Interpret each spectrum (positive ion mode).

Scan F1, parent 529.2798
529.2773, 100 [C30H41O8+ (precursor)]
265.1586, 34 [C19H21O+]
407.2577, 27 [C27H35O3+ (C3H6O5 lost)]
511.2689, 19 [C30H39O7+ (H2O lost)]
85.0648, 18 [C5H9O+]
157.1011, 17 [C12H13+]
113.0597, 15 [C6H9O2+]
159.1167, 13 [C12H15+]
295.2053, 13 [C21H27O+]
453.2268, 12 [C27H33O6+ (C3H8O2 lost)]
95.0492, 9 [C6H7O+]
123.0804, 8 [C8H11O+]
485.2899, 8 [C29H41O6+ (CO2 lost)]
67.0544, 7 [C5H7+]
283.1693, 6 [C19H23O2+]
173.0960, 6 [C12H13O+]
349.2157, 6 [C24H29O2+ (C6H12O6 lost)]
95.0855, 6 [C7H11+]
ID: The ion is C30H41O8+. Estimated probability 0.97. Eluted at 4.9 min.

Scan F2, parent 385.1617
385.1603, 100 [C20H26NaO6+ (precursor)]
205.0472, 87 [C9H10NaO4+ (C11H16O2 lost)]
245.1513, 41 [C14H22NaO2+ (C6H4O4 lost)]
345.1779, 39
196.1334, 27
203.1043, 25 [C11H16NaO2+ (C9H10O4 lost)]
367.2643, 19
345.0166, 17
95.0855, 15 [C7H11+]
343.1614, 13
81.0699, 13 [C6H9+]
178.0839, 13
107.0855, 13 [C8H11+]
121.1012, 11
135.1170, 10 [C10H15+]
109.1013, 9 [C8H13+]
119.0857, 9 [C9H11+]
147.1168, 9 [C11H15+]
ID: C20H26NaO6+; most likely C20H26O6 as [M+Na]+. No structure assigned. Estimated probability 0.94. Eluted at 5.0 min.

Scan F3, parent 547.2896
425.2686, 100 [C27H37O4+ (C3H6O5 lost)]
407.2580, 92 [C27H35O3+ (C3H8O6 lost)]
547.2885, 68 [C30H43O9+ (precursor)]
85.0648, 66 [C5H9O+]
529.2802, 54 [C30H41O8+ (H2O lost)]
113.0598, 49 [C6H9O2+]
471.2381, 36 [C27H35O7+ (C3H8O2 lost)]
123.0805, 35 [C8H11O+]
283.1696, 34 [C19H23O2+]
337.2162, 32 [C23H29O2+]
311.2005, 29 [C21H27O2+]
313.2167, 29 [C21H29O2+]
389.2475, 29 [C27H33O2+ (C3H10O7 lost)]
67.0544, 27 [C5H7+]
95.0856, 25 [C7H11+]
295.2046, 24
420.0712, 22
511.2694, 20 [C30H39O7+ (2 H2O lost)]
ID: Best ion formula, uncertain: C30H43O9+. Estimated probability 0.59. Eluted at 5.0 min.

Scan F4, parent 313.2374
295.2271, 100 [C18H31O3+ (H2O lost)]
277.2164, 63 [C18H29O2+ (2 H2O lost)]
141.1274, 48
99.0805, 36 [C6H11O+]
71.0856, 29 [C5H11+]
169.1224, 26 [C10H17O2+ (C8H16O2 lost)]
109.1012, 20 [C8H13+]
81.0699, 20 [C6H9+]
135.1169, 19 [C10H15+ (C8H18O4 lost)]
107.0856, 18 [C8H11+]
67.0544, 18 [C5H7+]
95.0856, 17 [C7H11+]
125.0962, 17 [C8H13O+ (C10H20O3 lost)]
189.1123, 16
93.0699, 15 [C7H9+]
170.0448, 15
97.1012, 13 [C7H13+]
133.1013, 13 [C10H13+ (C8H20O4 lost)]
ID: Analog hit: FA 18:2;O | [M+H]+ | delta +15.9949 | +O. Likely C18H32O4, observed as [M+H]+. The formula is firmer than the structure. Eluted at 5.0 min.

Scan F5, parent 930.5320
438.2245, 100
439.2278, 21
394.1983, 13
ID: No annotation. Eluted at 5.0 min.

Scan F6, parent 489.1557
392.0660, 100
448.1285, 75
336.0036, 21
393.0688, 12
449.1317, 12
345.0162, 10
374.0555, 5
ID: Not annotated. Eluted at 5.0 min.

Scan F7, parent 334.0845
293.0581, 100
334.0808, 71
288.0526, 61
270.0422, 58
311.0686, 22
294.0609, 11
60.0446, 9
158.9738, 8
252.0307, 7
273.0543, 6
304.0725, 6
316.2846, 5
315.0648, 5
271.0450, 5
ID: No annotation. Eluted at 5.0 min.

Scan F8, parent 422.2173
120.0656, 100 [C4H10NO3+]
74.0601, 28 [C3H8NO+]
261.1480, 21 [C16H21O3+ (C6H11NO4 lost)]
102.0550, 20 [C4H8NO2+]
337.2161, 19
243.1379, 16 [C16H19O2+ (C6H13NO5 lost)]
404.2064, 16 [C22H30NO6+ (H2O lost)]
386.1958, 12 [C22H28NO5+ (2 H2O lost)]
85.0648, 12 [C5H9O+]
123.0805, 11 [C8H11O+]
293.1899, 10 [C21H25O+ (CH7NO6 lost)]
297.1849, 10 [C20H25O2+ (C2H7NO5 lost)]
389.2461, 10
137.0963, 9 [C9H13O+]
95.0855, 8 [C7H11+]
338.2196, 8
368.1853, 7 [C22H26NO4+ (3 H2O lost)]
422.2236, 7
ID: C22H32NO7+; most likely C22H31NO7 as [M+H]+. No structure assigned. Likely class: Carboxylic acids and derivatives. Estimated probability 0.84. Eluted at 5.0 min.

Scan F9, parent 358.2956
62.0603, 100 [C2H8NO+]
322.2740, 72 [C20H36NO2+ (2 H2O lost)]
272.0807, 70
162.1277, 45 [C11H16N+ (C9H24O4 lost)]
81.0700, 24 [C6H9+]
109.1012, 23 [C8H13+]
295.0966, 23
340.2845, 22 [C20H38NO3+ (H2O lost)]
95.0856, 21 [C7H11+]
145.1013, 21 [C11H13+]
187.1483, 20 [C14H19+ (C6H21NO4 lost)]
290.0911, 19
121.1012, 14
123.0441, 14 [C7H7O2+]
67.0544, 13 [C5H7+]
282.1706, 12
107.0855, 11 [C8H11+]
309.1852, 11
ID: The ion is C20H40NO4+. Estimated probability 0.99. Eluted at 5.0 min.

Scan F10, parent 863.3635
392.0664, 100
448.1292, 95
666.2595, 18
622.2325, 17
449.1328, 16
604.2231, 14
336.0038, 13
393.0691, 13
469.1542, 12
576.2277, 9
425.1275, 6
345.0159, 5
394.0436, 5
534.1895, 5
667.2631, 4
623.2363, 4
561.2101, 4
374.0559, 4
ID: Unknown. Eluted at 5.1 min.

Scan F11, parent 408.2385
120.0655, 100 [C4H10NO3+]
329.2110, 90 [C21H29O3+ (CH5NO3 lost)]
109.1012, 62 [C8H13+]
289.1798, 47 [C18H25O3+ (C4H9NO3 lost)]
330.2144, 39
189.1638, 34 [C14H21+]
74.0601, 28 [C3H8NO+]
311.2004, 26 [C21H27O2+ (CH7NO4 lost)]
123.0440, 25 [C7H7O2+]
147.1169, 23 [C11H15+]
119.0855, 22 [C9H11+]
243.1380, 21 [C16H19O2+ (C6H15NO4 lost)]
141.0546, 19 [C7H9O3+]
102.0550, 19 [C4H8NO2+]
187.1482, 18 [C14H19+]
133.1012, 16 [C10H13+]
408.2405, 16 [C22H34NO6+ (precursor)]
145.1011, 16 [C11H13+]
ID: C22H34NO6+; most likely C22H33NO6 as [M+H]+. No structure assigned. Estimated probability 0.93. Eluted at 5.1 min.

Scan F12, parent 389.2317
109.1012, 100 [C8H13+]
329.2108, 99 [C21H29O3+ (C2H4O2 lost)]
389.2336, 68 [C23H33O5+ (precursor)]
249.1850, 66 [C16H25O2+ (C7H8O3 lost)]
189.1638, 64 [C14H21+]
119.0856, 57 [C9H11+]
123.0441, 52 [C7H7O2+]
147.1169, 51 [C11H15+]
311.2003, 48 [C21H27O2+ (C2H6O3 lost)]
133.1012, 46 [C10H13+]
107.0856, 31 [C8H11+]
95.0492, 30 [C6H7O+]
145.1012, 28 [C11H13+]
141.0547, 28 [C7H9O3+]
293.1901, 27 [C21H25O+ (C2H8O4 lost)]
81.0700, 27 [C6H9+]
105.0699, 26 [C8H9+]
95.0856, 26 [C7H11+]
ID: The ion is C23H33O5+. Estimated probability 0.99. Eluted at 5.1 min.

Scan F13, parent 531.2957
531.2948, 100 [C30H43O8+ (precursor)]
409.2734, 61 [C27H37O3+ (C3H6O5 lost)]
267.1744, 61 [C19H23O+]
513.2847, 55 [C30H41O7+ (H2O lost)]
113.0597, 52 [C6H9O2+]
297.2212, 49 [C21H29O+]
85.0648, 48 [C5H9O+]
455.2430, 31 [C27H35O6+ (C3H8O2 lost)]
123.0805, 28 [C8H11O+]
95.0492, 23 [C6H7O+]
351.2307, 22
121.0648, 22 [C8H9O+]
67.0544, 21 [C5H7+]
109.0648, 20 [C7H9O+]
391.2630, 20 [C27H35O2+ (C3H8O6 lost)]
97.0648, 17 [C6H9O+]
105.0699, 15 [C8H9+]
145.1012, 14 [C11H13+]
ID: The ion is C30H43O8+. Estimated probability 0.98. Eluted at 5.1 min.

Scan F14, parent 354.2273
294.2063, 100 [C17H28NO3+ (C2H4O2 lost)]
156.1019, 32 [C8H14NO2+ (C11H18O3 lost)]
250.1802, 32 [C15H24NO2+ (C4H8O3 lost)]
168.1019, 25 [C9H14NO2+ (C10H18O3 lost)]
266.2115, 19 [C16H28NO2+ (C3H4O3 lost)]
295.2094, 12
182.1177, 11 [C10H16NO2+ (C9H16O3 lost)]
86.0964, 8 [C5H12N+]
276.1958, 7 [C17H26NO2+ (C2H6O3 lost)]
354.2308, 6 [C19H32NO5+ (precursor)]
121.1012, 5
95.0855, 5 [C7H11+]
ID: C19H32NO5+; most likely C19H31NO5 as [M+H]+. No structure assigned. Estimated probability 0.94. Eluted at 5.1 min.

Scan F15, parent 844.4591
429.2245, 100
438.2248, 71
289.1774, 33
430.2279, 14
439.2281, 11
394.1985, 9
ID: No confident match or formula. Eluted at 5.1 min.

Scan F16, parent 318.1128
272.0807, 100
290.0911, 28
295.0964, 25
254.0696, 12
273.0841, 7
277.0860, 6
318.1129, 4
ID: No annotation. Eluted at 5.1 min.

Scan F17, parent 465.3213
287.2006, 100 [C19H27O2+ (C8H18O4 lost)]
305.2111, 96 [C19H29O3+ (C8H16O3 lost)]
447.3101, 45 [C27H43O5+ (H2O lost)]
465.3185, 25 [C27H45O6+ (precursor)]
269.1902, 23
85.0648, 21 [C5H9O+]
113.0597, 18 [C6H9O2+]
251.1797, 16 [C19H23+]
173.1325, 16 [C13H17+]
145.1013, 15 [C11H13+]
288.2042, 13
446.2971, 13
389.2681, 12 [C24H37O4+ (C3H8O2 lost)]
306.2141, 12
121.1012, 10
147.1170, 10 [C11H15+]
429.2998, 10 [C27H41O4+ (2 H2O lost)]
161.1326, 9 [C12H17+]
ID: The ion is C27H45O6+. Likely class: Steroids and steroid derivatives. Estimated probability 1.00. Eluted at 5.1 min.

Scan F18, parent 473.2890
219.1016, 100 [C13H15O3+]
71.0492, 40 [C4H7O+]
455.2797, 24 [C28H39O5+ (H2O lost)]
111.0805, 24 [C7H11O+]
437.2690, 18 [C28H37O4+ (2 H2O lost)]
309.1834, 13
121.1012, 13
93.0699, 13 [C7H9+]
83.0855, 11 [C6H11+]
299.1643, 11 [C19H23O3+ (C9H18O3 lost)]
327.1954, 11 [C21H27O3+ (C7H14O3 lost)]
129.0910, 10 [C7H13O2+]
153.0910, 9 [C9H13O2+]
220.1049, 8
163.1117, 8 [C11H15O+]
473.2941, 7 [C28H41O6+ (precursor)]
135.0805, 7 [C9H11O+]
97.0648, 7 [C6H9O+]
ID: The ion is C28H41O6+. Estimated probability 0.99. Eluted at 5.2 min.

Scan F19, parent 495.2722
495.2716, 100 [C28H40NaO6+ (precursor)]
425.1932, 14 [C23H30NaO6+ (C5H10 lost)]
437.2296, 8 [C25H34NaO5+ (C3H6O lost)]
454.2200, 4
426.1971, 2
438.2335, 1
241.0835, 1 [C13H14NaO3+]
455.2228, 1
ID: C28H40NaO6+; most likely C28H40O6 as [M+Na]+. No structure assigned. Estimated probability 0.94. Eluted at 5.2 min.

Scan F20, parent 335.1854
335.1848, 100 [C19H27O5+ (precursor)]
163.1118, 94 [C11H15O+ (C8H12O4 lost)]
195.1381, 67 [C12H19O2+ (C7H8O3 lost)]
267.1382, 65 [C18H19O2+ (CH8O3 lost)]
121.1012, 47
123.0441, 45 [C7H7O2+]
285.1486, 43 [C18H21O3+ (CH6O2 lost)]
317.1750, 38 [C19H25O4+ (H2O lost)]
238.9715, 32
303.1591, 29 [C18H23O4+ (CH4O lost)]
161.0961, 26 [C11H13O+ (C8H14O4 lost)]
239.1432, 25 [C17H19O+ (C2H8O4 lost)]
299.1644, 25 [C19H23O3+ (2 H2O lost)]
257.1538, 24 [C17H21O2+ (C2H6O3 lost)]
225.1275, 23 [C16H17O+ (C3H10O4 lost)]
294.0612, 22
249.1275, 22 [C18H17O+ (CH10O4 lost)]
145.1012, 22 [C11H13+ (C8H14O5 lost)]
ID: The ion is C19H27O5+. Estimated probability 1.00. Eluted at 5.2 min.

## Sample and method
Sample origin: Alternaria
MS platform: Q Exactive
Extract: ethyl acetate
Method: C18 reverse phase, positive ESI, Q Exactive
Material: fungal culture extract
Time: 3 weeks
Study: Chemical and Genetic Fungal Diversity
